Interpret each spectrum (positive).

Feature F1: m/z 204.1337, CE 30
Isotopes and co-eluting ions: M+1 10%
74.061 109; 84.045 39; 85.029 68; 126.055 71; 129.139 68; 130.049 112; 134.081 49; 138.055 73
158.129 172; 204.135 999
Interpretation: Ion formula C8H18N3O3+; adduct and structure open. Another ion of the same compound would help confirm this. Eluted at 2.0 min.

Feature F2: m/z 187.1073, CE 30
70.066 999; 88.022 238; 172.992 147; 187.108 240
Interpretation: Likely formula C8H14N2O3 ([M+H]+, ion C8H15N2O3+). Likely class: Carboxylic acids and derivatives. Eluted at 2.0 min.
Structure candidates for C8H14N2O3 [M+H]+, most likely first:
  H-pro-ala-oh, CC(NC(=O)C1CCCN1)C(=O)O, p=41%
  other, p=59%

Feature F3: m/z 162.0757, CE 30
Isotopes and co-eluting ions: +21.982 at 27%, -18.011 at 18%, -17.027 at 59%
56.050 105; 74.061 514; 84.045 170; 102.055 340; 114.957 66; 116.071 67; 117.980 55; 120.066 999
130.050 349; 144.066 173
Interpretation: Likely formula C6H11NO4 ([M+H]+, ion C6H12NO4+). Likely class: Carboxylic acids and derivatives. Eluted at 2.0 min.
Structure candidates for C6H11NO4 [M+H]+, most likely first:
  N-acetyl-threonine, CC(=O)NC(C(=O)O)C(C)O, p=34%
  other, p=66%

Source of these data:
Sample origin: Homo sapiens
Instrument: Agilent 6545 QTOF
Preparation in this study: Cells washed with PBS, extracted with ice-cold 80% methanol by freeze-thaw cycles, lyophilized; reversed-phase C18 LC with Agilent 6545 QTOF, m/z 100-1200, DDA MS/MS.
Material: breast cancer cells
Genotype: KDM2B knockdown (shKDM2B)
Extract: 80% methanol
Strain: MDA-MB-231
Run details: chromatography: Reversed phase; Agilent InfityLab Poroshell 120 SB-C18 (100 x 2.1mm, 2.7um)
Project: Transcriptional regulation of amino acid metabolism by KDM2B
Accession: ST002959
